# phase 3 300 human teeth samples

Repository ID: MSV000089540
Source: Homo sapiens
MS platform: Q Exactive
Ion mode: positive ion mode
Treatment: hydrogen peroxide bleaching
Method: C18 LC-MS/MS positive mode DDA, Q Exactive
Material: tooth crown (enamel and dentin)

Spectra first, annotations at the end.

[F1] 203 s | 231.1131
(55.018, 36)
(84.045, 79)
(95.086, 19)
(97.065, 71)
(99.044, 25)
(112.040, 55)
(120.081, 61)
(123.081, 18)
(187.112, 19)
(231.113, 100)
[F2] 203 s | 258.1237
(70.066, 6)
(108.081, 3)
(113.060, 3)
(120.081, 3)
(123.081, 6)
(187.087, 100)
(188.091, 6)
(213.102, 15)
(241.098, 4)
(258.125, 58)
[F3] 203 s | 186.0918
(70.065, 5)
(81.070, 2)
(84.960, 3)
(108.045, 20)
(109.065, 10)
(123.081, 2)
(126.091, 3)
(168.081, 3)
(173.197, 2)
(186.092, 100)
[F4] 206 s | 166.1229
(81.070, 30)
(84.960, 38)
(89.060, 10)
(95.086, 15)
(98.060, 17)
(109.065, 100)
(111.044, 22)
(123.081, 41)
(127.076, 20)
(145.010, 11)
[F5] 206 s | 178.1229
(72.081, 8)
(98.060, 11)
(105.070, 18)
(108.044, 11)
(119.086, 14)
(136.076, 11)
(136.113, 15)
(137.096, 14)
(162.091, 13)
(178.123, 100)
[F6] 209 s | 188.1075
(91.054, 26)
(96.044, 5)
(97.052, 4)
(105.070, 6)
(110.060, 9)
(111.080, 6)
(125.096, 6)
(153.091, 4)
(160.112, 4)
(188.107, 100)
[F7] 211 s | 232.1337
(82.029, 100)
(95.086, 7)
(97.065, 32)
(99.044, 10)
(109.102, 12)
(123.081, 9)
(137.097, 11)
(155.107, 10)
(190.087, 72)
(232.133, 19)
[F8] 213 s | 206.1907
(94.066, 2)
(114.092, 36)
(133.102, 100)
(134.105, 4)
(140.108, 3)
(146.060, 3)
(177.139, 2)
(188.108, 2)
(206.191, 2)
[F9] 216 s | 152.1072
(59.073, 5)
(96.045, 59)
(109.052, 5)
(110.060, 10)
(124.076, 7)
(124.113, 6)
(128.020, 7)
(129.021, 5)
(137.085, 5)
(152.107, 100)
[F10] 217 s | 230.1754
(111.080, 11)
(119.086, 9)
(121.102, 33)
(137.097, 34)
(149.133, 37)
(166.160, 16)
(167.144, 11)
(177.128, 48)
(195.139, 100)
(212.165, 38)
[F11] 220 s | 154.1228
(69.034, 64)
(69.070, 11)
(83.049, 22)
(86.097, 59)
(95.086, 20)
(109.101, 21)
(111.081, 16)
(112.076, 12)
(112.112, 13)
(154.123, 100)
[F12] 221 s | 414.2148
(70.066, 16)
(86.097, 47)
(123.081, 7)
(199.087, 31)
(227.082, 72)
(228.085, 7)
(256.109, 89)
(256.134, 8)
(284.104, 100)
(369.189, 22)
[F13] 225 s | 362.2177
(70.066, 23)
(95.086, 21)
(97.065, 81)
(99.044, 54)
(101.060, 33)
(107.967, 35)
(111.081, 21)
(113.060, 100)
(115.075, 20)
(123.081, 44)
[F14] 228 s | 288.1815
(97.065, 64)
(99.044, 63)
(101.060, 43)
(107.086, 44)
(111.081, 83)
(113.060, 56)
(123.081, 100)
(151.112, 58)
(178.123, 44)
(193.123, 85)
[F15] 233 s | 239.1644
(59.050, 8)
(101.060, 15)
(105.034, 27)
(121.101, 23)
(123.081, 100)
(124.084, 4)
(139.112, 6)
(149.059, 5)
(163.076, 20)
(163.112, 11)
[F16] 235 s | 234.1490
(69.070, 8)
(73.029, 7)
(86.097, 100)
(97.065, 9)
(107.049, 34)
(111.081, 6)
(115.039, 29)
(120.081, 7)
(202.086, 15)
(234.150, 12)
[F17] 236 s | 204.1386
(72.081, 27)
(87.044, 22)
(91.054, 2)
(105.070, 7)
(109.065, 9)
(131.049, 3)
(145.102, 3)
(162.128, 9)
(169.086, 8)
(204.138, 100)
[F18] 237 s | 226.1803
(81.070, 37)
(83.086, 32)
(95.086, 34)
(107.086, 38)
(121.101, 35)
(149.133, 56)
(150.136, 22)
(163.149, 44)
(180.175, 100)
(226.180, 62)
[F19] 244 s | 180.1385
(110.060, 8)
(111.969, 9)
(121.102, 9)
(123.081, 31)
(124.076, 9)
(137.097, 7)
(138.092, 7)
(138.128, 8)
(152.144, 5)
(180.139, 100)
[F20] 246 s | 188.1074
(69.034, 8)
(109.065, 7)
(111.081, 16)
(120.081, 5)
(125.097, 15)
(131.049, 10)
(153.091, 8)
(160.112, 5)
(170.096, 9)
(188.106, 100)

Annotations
F1 (231.1131): The ion is C13H15N2O2+.
Assigned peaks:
  55.018: C3H3O+ (loss of C10H12N2O)
  84.045: C4H6NO+ (loss of C9H9NO)
  95.086: C7H11+ (loss of C6H4N2O2)
  97.065: C6H9O+ (loss of C7H6N2O)
  99.044: C5H7O2+ (loss of C8H8N2)
  112.040: C5H6NO2+ (loss of C8H9N)
  120.081: C8H10N+ (loss of C5H5NO2)
  123.081: C8H11O+ (loss of C5H4N2O)
  231.113: C13H15N2O2+ precursor
F2 (258.1237): Likely formula C14H15N3O2 ([M+H]+, ion C14H16N3O2+).
Assigned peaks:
  70.066: C4H8N+ (loss of C10H8N2O2)
  123.081: C8H11O+ (loss of C6H5N3O)
  187.087: C11H11N2O+ (loss of C3H5NO)
  213.102: C13H13N2O+ (loss of CH3NO)
  258.125: C14H16N3O2+ precursor
F3 (186.0918): The ion is C12H12NO+.
Assigned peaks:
  70.065: C4H8N+ (loss of C8H4O)
  81.070: C6H9+ (loss of C6H3NO)
  108.045: C6H6NO+ (loss of C6H6)
  109.065: C7H9O+ (loss of C5H3N)
  168.081: C12H10N+ (loss of H2O)
  186.092: C12H12NO+ precursor
F4 (166.1229): The ion is C10H16NO+.
Assigned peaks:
  81.070: C6H9+ (loss of C4H7NO)
  95.086: C7H11+ (loss of C3H5NO)
  98.060: C5H8NO+ (loss of C5H8)
  109.065: C7H9O+ (loss of C3H7N)
  123.081: C8H11O+ (loss of C2H5N)
F5 (178.1229): The ion is C11H16NO+.
Assigned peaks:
  72.081: C4H10N+ (loss of C7H6O)
  98.060: C5H8NO+ (loss of C6H8)
  105.070: C8H9+ (loss of C3H7NO)
  108.044: C6H6NO+ (loss of C5H10)
  119.086: C9H11+ (loss of C2H5NO)
  136.076: C8H10NO+ (loss of C3H6)
  136.113: C9H14N+ (loss of C2H2O)
  137.096: C9H13O+ (loss of C2H3N)
  162.091: C10H12NO+ (loss of CH4)
  178.123: C11H16NO+ precursor
F6 (188.1075): The ion is C12H14NO+.
Assigned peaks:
  91.054: C7H7+ (loss of C5H7NO)
  96.044: C5H6NO+ (loss of C7H8)
  105.070: C8H9+ (loss of C4H5NO)
  110.060: C6H8NO+ (loss of C6H6)
  111.080: C7H11O+ (loss of C5H3N)
  160.112: C11H14N+ (loss of CO)
  188.107: C12H14NO+ precursor
F7 (232.1337): The ion is C14H18NO2+.
Assigned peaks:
  82.029: C4H4NO+ (loss of C10H14O)
  95.086: C7H11+ (loss of C7H7NO2)
  97.065: C6H9O+ (loss of C8H9NO)
  99.044: C5H7O2+ (loss of C9H11N)
  109.102: C8H13+ (loss of C6H5NO2)
  123.081: C8H11O+ (loss of C6H7NO)
  137.097: C9H13O+ (loss of C5H5NO)
  155.107: C9H15O2+ (loss of C5H3N)
  190.087: C11H12NO2+ (loss of C3H6)
  232.133: C14H18NO2+ precursor
F8 (206.1907): The ion is C14H24N+.
Assigned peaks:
  133.102: C10H13+ (loss of C4H11N)
  206.191: C14H24N+ precursor
F9 (152.1072): The ion is C9H14NO+.
Assigned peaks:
  96.045: C5H6NO+ (loss of C4H8)
  110.060: C6H8NO+ (loss of C3H6)
  124.076: C7H10NO+ (loss of C2H4)
  124.113: C8H14N+ (loss of CO)
  152.107: C9H14NO+ precursor
F10 (230.1754): The ion is C12H24NO3+. Likely class: Lactones.
Assigned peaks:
  111.080: C7H11O+ (loss of C5H13NO2)
  119.086: C9H11+ (loss of C3H13NO3)
  121.102: C9H13+ (loss of C3H11NO3)
  137.097: C9H13O+ (loss of C3H11NO2)
  149.133: C11H17+ (loss of CH7NO3)
  166.160: C11H20N+ (loss of CH2O2 + H2O)
  167.144: C11H19O+ (loss of CH5NO2)
  177.128: C12H17O+ (loss of 2 H2O + NH3)
  195.139: C12H19O2+ (loss of H2O + NH3)
  212.165: C12H22NO2+ (loss of H2O)
F11 (154.1228): The ion is C9H16NO+.
Assigned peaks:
  69.034: C4H5O+ (loss of C5H11N)
  69.070: C5H9+ (loss of C4H7NO)
  83.049: C5H7O+ (loss of C4H9N)
  86.097: C5H12N+ (loss of C4H4O)
  95.086: C7H11+ (loss of C2H5NO)
  109.101: C8H13+ (loss of CH3NO)
  111.081: C7H11O+ (loss of C2H5N)
  112.076: C6H10NO+ (loss of C3H6)
  112.112: C7H14N+ (loss of C2H2O)
  154.123: C9H16NO+ precursor
F12 (414.2148): The ion is C21H28N5O4+. Likely class: Carboxylic acids and derivatives.
Assigned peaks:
  70.066: C4H8N+
  86.097: C5H12N+
  123.081: C8H11O+
  199.087: C12H11N2O+
  227.082: C13H11N2O2+ (loss of C8H17N3O2)
  256.109: C14H14N3O2+ (loss of C7H14N2O2)
  256.134: C16H18NO2+ (loss of C5H10N4O2)
  284.104: C15H14N3O3+ (loss of C6H14N2O)
F13 (362.2177): The ion is C17H32NO7+.
Assigned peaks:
  95.086: C7H11+
  97.065: C6H9O+
  99.044: C5H7O2+
  101.060: C5H9O2+
  111.081: C7H11O+
  113.060: C6H9O2+
  115.075: C6H11O2+
  123.081: C8H11O+
F14 (288.1815): The ion is C14H26NO5+.
Assigned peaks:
  97.065: C6H9O+ (loss of C8H17NO4)
  99.044: C5H7O2+ (loss of C9H19NO3)
  101.060: C5H9O2+ (loss of C9H17NO3)
  107.086: C8H11+ (loss of C6H15NO5)
  111.081: C7H11O+ (loss of C7H15NO4)
  113.060: C6H9O2+ (loss of C8H17NO3)
  123.081: C8H11O+ (loss of C6H15NO4)
  151.112: C10H15O+ (loss of C4H11NO4)
  178.123: C11H16NO+ (loss of C3H10O4)
  193.123: C12H17O2+ (loss of C2H9NO3)
F15 (239.1644): The ion is C14H23O3+.
Assigned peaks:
  59.050: C3H7O+ (loss of C11H16O2)
  101.060: C5H9O2+ (loss of C9H14O)
  105.034: C7H5O+ (loss of C7H18O2)
  121.101: C9H13+ (loss of C5H10O3)
  123.081: C8H11O+ (loss of C6H12O2)
  139.112: C9H15O+ (loss of C5H8O2)
  163.112: C11H15O+ (loss of C3H8O2)
F16 (234.1490): The ion is C14H20NO2+.
Assigned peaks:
  69.070: C5H9+ (loss of C9H11NO2)
  73.029: C3H5O2+ (loss of C11H15N)
  86.097: C5H12N+ (loss of C9H8O2)
  97.065: C6H9O+ (loss of C8H11NO)
  107.049: C7H7O+ (loss of C7H13NO)
  111.081: C7H11O+ (loss of C7H9NO)
  120.081: C8H10N+ (loss of C6H10O2)
  234.150: C14H20NO2+ precursor
F17 (204.1386): The ion is C13H18NO+.
Assigned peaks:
  72.081: C4H10N+ (loss of C9H8O)
  91.054: C7H7+ (loss of C6H11NO)
  105.070: C8H9+ (loss of C5H9NO)
  109.065: C7H9O+ (loss of C6H9N)
  131.049: C9H7O+ (loss of C4H11N)
  145.102: C11H13+ (loss of C2H5NO)
  162.128: C11H16N+ (loss of C2H2O)
  204.138: C13H18NO+ precursor
F18 (226.1803): The ion is C13H24NO2+.
Assigned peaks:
  81.070: C6H9+ (loss of C7H15NO2)
  83.086: C6H11+ (loss of C7H13NO2)
  95.086: C7H11+ (loss of C6H13NO2)
  107.086: C8H11+ (loss of C5H13NO2)
  121.101: C9H13+ (loss of C4H11NO2)
  149.133: C11H17+ (loss of C2H7NO2)
  163.149: C12H19+ (loss of CH5NO2)
  180.175: C12H22N+ (loss of CH2O2)
  226.180: C13H24NO2+ precursor
F19 (180.1385): The ion is C11H18NO+.
Assigned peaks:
  110.060: C6H8NO+ (loss of C5H10)
  121.102: C9H13+ (loss of C2H5NO)
  123.081: C8H11O+ (loss of C3H7N)
  124.076: C7H10NO+ (loss of C4H8)
  137.097: C9H13O+ (loss of C2H5N)
  138.092: C8H12NO+ (loss of C3H6)
  138.128: C9H16N+ (loss of C2H2O)
  152.144: C10H18N+ (loss of CO)
  180.139: C11H18NO+ precursor
F20 (188.1074): Best ion formula, uncertain: C12H14NO+.
Assigned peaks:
  69.034: C4H5O+ (loss of C8H9N)
  109.065: C7H9O+ (loss of C5H5N)
  111.081: C7H11O+ (loss of C5H3N)
  120.081: C8H10N+ (loss of C4H4O)
  131.049: C9H7O+ (loss of C3H7N)
  160.112: C11H14N+ (loss of CO)
  188.106: C12H14NO+ precursor
